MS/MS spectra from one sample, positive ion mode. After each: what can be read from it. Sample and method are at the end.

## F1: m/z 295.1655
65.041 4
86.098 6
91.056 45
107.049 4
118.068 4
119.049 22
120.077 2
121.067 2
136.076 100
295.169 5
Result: Main product ions: 136.076 C8H10NO+, 119.049 C8H7O+, 91.056 C7H7+, 86.098 C5H12N+. [M+H]+ of C15H22N2O4: H-Tyr-Leu-OH, CC(C)CC(NC(=O)C(N)Cc1ccc(O)cc1)C(=O)O, or an isomer much like it. Class: Carboxylic acids and derivatives. Retention time: 284 s.
Structure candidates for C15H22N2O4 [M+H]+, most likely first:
- 22% H-Tyr-Leu-OH, CC(C)CC(NC(=O)C(N)Cc1ccc(O)cc1)C(=O)O
- 9% H-Tyr-Ile-OH, CCC(C)C(NC(=O)C(N)Cc1ccc(O)cc1)C(=O)O
- 69% something else

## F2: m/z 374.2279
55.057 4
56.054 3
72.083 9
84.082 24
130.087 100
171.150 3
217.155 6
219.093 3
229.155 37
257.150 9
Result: Fragments: 257.150 C12H21N2O4+, 229.155 C11H21N2O3+, 217.155 C10H21N2O3+, 130.087 C6H12NO2+. C17H32N3O6+; most likely C17H31N3O6 as [M+H]+. No structure assigned. Retention time: 332 s.
Structure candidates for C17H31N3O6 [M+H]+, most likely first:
- 39% COC(=O)NC(C(=O)NC(C(=O)NC(C(=O)O)C(C)C)C(C)C)C(C)C
- 61% something else

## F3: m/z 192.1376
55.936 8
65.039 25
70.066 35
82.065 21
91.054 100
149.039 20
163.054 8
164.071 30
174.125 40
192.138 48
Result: Main product ions: 91.054 C7H7+, 70.066 C4H8N+, 65.039 C5H5+. C12H18NO+; most likely C12H17NO as [M+H]+. No structure assigned. Retention time: 322 s.
Structure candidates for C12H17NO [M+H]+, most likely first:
- 11% 4-benzylpiperidin-4-ol, OC1(Cc2ccccc2)CCNCC1
- 4% 1-benzylpiperidin-4-ol, OC1CCN(Cc2ccccc2)CC1
- 85% something else

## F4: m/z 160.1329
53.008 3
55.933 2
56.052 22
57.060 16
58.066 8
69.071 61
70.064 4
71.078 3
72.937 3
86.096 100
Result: Composition C8H18NO2+; not identified further. Class: Carboxylic acids and derivatives. Retention time: 342 s.

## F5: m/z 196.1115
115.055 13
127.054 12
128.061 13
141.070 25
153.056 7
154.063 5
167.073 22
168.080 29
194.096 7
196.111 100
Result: Composition C14H14N+; not identified further. Retention time: 297 s.

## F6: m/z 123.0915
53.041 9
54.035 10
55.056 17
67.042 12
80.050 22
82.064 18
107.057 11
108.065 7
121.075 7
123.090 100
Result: Peaks explained: 82.064 C5H8N+, 80.050 C5H6N+. Neutral formula C7H10N2 ([M+H]+); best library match 2,3,5-Trimethylpyrazine, SMILES Cc1cnc(C)c(C)n1. Regioisomers cannot be ruled out by MS2. Retention time: 263 s.

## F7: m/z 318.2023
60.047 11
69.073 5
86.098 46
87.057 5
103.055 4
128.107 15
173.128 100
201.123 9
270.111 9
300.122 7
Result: C14H28N3O5+; most likely C14H27N3O5 as [M+H]+. No structure assigned. Retention time: 290 s.
Structure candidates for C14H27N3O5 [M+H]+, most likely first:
- 24% Ser-Ile-Val, CCC(C)C(NC(=O)C(N)CO)C(=O)NC(C(=O)O)C(C)C
- 11% Ser-Leu-Val, CC(C)CC(NC(=O)C(N)CO)C(=O)NC(C(=O)O)C(C)C
- 65% something else

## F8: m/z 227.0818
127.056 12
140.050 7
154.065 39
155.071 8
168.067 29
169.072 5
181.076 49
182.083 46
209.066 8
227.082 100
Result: Assigned ions: 181.076 C12H9N2+, 154.065 C11H8N+, 140.050 C10H6N+. C13H11N2O2+; most likely C13H10N2O2 as [M+H]+. No structure assigned. Retention time: 301 s.

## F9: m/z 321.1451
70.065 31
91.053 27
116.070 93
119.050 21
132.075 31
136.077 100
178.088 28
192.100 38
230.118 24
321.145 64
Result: C16H21N2O5+; most likely C16H20N2O5 as [M+H]+. No structure assigned. Retention time: 326 s.
Structure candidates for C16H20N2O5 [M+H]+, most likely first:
- 21% CC(=O)NC(Cc1ccc(O)cc1)C(=O)N1CCCC1C(=O)O (in silico)
- 79% something else

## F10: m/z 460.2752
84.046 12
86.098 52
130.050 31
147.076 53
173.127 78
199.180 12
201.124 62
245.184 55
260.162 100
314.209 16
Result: Fragment formulas: 201.124 C9H17N2O3+, 147.076 C5H11N2O3+. C20H38N5O7+; most likely C20H37N5O7 as [M+H]+. No structure assigned. Retention time: 325 s.

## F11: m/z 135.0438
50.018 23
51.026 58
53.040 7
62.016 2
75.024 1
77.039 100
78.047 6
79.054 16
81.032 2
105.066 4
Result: Main product ions: 79.054 C6H7+, 77.039 C6H5+, 53.040 C4H5+. Composition C8H7O2+; not identified further. Retention time: 301 s.

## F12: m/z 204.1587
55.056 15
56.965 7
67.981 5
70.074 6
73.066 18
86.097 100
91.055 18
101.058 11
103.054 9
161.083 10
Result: C10H22NO3+; most likely C10H21NO3 as [M+H]+. No structure assigned. Retention time: 307 s.

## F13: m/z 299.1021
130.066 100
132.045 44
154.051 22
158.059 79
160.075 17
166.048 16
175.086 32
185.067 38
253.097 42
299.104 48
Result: Composition C16H15N2O4+; not identified further. Retention time: 335 s.

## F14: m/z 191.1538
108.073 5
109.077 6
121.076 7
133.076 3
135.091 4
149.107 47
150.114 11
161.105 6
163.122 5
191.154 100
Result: Peaks explained: 149.107 C9H13N2+, 121.076 C7H9N2+, 109.077 C6H9N2+. Composition C12H19N2+; not identified further. Retention time: 258 s.

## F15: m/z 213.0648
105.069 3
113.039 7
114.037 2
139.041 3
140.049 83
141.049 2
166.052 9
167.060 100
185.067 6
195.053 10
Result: Assigned ions: 167.060 C11H7N2+, 140.049 C10H6N+, 113.039 C9H5+. C12H9N2O2+; most likely C12H8N2O2 as [M+H]+. No structure assigned. Retention time: 333 s.

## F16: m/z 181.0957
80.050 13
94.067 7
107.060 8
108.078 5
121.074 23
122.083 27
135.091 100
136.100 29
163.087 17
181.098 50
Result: Fragment formulas: 163.087 C9H11N2O+, 135.091 C8H11N2+, 107.060 C6H7N2+, 80.050 C5H6N+. Composition C9H13N2O2+; not identified further. Class: Diazines. Retention time: 332 s.

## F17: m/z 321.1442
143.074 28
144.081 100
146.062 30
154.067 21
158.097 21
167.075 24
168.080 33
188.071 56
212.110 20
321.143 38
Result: Peaks explained: 188.071 C11H10NO2+, 144.081 C10H10N+. C16H21N2O5+; most likely C16H20N2O5 as [M+H]+. No structure assigned. Retention time: 267 s.

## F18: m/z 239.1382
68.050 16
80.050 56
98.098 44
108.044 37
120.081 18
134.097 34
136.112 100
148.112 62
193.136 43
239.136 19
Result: Assigned ions: 148.112 C10H14N+, 136.112 C9H14N+, 98.098 C6H12N+, 80.050 C5H6N+. C12H19N2O3+; most likely C12H18N2O3 as [M+H]+. No structure assigned. Retention time: 334 s.

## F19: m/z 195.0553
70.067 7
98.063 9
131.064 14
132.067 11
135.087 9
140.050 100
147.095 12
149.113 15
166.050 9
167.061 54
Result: Composition C12H7N2O+; not identified further. This ion alone may not settle the call. Retention time: 342 s.

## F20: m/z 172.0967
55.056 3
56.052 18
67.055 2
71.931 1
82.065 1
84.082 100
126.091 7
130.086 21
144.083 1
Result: C8H14NO3+; most likely C8H13NO3 as [M+H]+. No structure assigned. Retention time: 296 s.

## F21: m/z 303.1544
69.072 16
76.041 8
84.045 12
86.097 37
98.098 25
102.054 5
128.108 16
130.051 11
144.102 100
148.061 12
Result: Assigned ions: 148.061 C5H10NO4+, 144.102 C7H14NO2+, 128.108 C7H14NO+, 98.098 C6H12N+, 86.097 C5H12N+, 84.045 C4H6NO+. C13H23N2O6+; most likely C13H22N2O6 as [M+H]+. No structure assigned. Retention time: 336 s.

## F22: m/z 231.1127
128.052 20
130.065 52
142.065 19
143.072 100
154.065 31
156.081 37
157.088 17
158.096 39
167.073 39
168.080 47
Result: Main product ions: 168.080 C12H10N+, 158.096 C11H12N+, 130.065 C9H8N+. [M+H]+, C13H14N2O2, CC1NC(C(=O)O)Cc2c1[nH]c1ccccc21, Tetrahydroharman-3-carboxylic acid [level 2] No standard was run, so an isomer is possible. Retention time: 330 s.

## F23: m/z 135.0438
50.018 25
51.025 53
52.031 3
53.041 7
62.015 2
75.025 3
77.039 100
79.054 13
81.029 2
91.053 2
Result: Composition C8H7O2+; not identified further. Retention time: 303 s.

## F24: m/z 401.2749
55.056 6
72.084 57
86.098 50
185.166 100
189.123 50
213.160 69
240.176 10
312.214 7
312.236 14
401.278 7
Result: C19H37N4O5+; most likely C19H36N4O5 as [M+H]+. No structure assigned. Class: Polypeptides. Retention time: 336 s.

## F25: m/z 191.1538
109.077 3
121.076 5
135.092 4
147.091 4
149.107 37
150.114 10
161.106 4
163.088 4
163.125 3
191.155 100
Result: Composition C12H19N2+; not identified further. Retention time: 259 s.

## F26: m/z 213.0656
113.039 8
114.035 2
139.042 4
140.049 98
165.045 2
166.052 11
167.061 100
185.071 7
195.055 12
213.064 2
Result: C12H9N2O2+; most likely C12H8N2O2 as [M+H]+. No structure assigned. Retention time: 341 s.

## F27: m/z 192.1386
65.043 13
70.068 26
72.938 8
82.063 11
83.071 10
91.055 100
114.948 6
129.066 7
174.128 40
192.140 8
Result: C12H18NO+; most likely C12H17NO as [M+H]+. No structure assigned. Retention time: 312 s.
Structure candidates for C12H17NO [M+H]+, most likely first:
- 6% DEET, CCN(CC)C(=O)c1cccc(C)c1
- 4% 4-benzylpiperidin-4-ol, OC1(Cc2ccccc2)CCNCC1
- 90% something else

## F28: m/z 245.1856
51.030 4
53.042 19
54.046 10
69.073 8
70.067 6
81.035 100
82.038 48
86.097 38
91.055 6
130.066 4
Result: C12H25N2O3+; most likely C12H24N2O3 as [M+H]+. No structure assigned. Retention time: 271 s.

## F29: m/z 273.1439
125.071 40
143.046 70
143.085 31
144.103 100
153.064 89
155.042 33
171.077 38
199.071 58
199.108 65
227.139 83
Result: Fragment formulas: 227.139 C11H19N2O3+, 144.103 C7H14NO2+. Ion formula probably C12H21N2O5+. Retention time: 284 s.

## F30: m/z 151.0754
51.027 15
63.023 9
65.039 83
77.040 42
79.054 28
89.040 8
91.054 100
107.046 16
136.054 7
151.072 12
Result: Composition C9H11O2+; not identified further. Retention time: 312 s.

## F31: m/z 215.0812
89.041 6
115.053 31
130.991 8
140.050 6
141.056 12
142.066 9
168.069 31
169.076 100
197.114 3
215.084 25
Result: C12H11N2O2+; most likely C12H10N2O2 as [M+H]+. No structure assigned. Retention time: 268 s.

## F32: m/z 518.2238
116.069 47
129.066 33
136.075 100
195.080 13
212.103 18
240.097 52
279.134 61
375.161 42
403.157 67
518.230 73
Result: C24H32N5O8+; most likely C24H31N5O8 as [M+H]+. No structure assigned. Retention time: 298 s.
Structure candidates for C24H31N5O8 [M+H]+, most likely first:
- 14% NC(=O)CCC(NC(=O)C1CCC(=O)N1)C(=O)NC(Cc1ccc(O)cc1)C(=O)N1CCCC1C(=O)O (in silico)
- 86% something else

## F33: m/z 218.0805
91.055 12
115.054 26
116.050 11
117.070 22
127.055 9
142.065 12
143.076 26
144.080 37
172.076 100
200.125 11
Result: Assigned ions: 172.076 C11H10NO+, 142.065 C10H8N+, 117.070 C9H9+, 115.054 C9H7+. C12H12NO3+; most likely C12H11NO3 as [M+H]+. No structure assigned. Retention time: 339 s.
Structure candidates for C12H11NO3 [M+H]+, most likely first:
- 7% 5,8-dimethyl-4-oxo-1H-quinoline-2-carboxylic acid, Cc1ccc(C)c2c(=O)cc(C(=O)O)[nH]c12
- 4% 6,8-dimethyl-4-oxo-1H-quinoline-2-carboxylic acid, Cc1cc(C)c2[nH]c(C(=O)O)cc(=O)c2c1
- 89% something else

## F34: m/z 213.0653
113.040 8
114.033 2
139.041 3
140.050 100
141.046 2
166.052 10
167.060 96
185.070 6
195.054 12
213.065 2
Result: Main product ions: 167.060 C11H7N2+, 140.050 C10H6N+. C12H9N2O2+; most likely C12H8N2O2 as [M+H]+. No structure assigned. Retention time: 339 s.

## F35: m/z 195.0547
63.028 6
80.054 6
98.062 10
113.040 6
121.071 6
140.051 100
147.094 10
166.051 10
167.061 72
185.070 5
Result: Composition C12H7N2O+; not identified further. This ion alone may not settle the call. Retention time: 337 s.

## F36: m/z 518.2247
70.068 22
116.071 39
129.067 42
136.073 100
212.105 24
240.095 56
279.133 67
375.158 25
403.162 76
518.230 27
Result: Fragment formulas: 403.162 C19H23N4O6+, 240.095 C5H14N5O6+, 129.067 C5H9N2O2+, 116.071 C5H10NO2+. C24H32N5O8+; most likely C24H31N5O8 as [M+H]+. No structure assigned. Retention time: 296 s.
Structure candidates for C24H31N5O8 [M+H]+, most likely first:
- 14% NC(=O)CCC(NC(=O)C1CCC(=O)N1)C(=O)NC(Cc1ccc(O)cc1)C(=O)N1CCCC1C(=O)O (in silico)
- 86% something else

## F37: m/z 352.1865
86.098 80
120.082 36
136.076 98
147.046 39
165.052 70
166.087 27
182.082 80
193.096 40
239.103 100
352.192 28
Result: C17H26N3O5+; most likely C17H25N3O5 as [M+H]+. No structure assigned. Retention time: 275 s.
Structure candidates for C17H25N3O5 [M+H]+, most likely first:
- 51% Leu-Gly-Tyr, CC(C)CC(N)C(=O)NCC(=O)NC(Cc1ccc(O)cc1)C(=O)O
- 7% Ile-Gly-Tyr, CCC(C)C(N)C(=O)NCC(=O)NC(Cc1ccc(O)cc1)C(=O)O
- 4% Gly-Leu-Tyr, CC(C)CC(NC(=O)CN)C(=O)NC(Cc1ccc(O)cc1)C(=O)O
- 38% something else

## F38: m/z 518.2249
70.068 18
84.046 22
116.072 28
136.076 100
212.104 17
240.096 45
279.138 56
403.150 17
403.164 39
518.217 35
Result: C24H32N5O8+; most likely C24H31N5O8 as [M+H]+. No structure assigned. Class: Polypeptides. Retention time: 286 s.
Structure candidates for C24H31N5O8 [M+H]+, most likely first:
- 14% NC(=O)CCC(NC(=O)C1CCC(=O)N1)C(=O)NC(Cc1ccc(O)cc1)C(=O)N1CCCC1C(=O)O (in silico)
- 86% something else

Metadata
Source given for the study: vinegar
MS platform: Agilent 5977B,  TripleTOF5600
Material: commercial vinegar
Dataset: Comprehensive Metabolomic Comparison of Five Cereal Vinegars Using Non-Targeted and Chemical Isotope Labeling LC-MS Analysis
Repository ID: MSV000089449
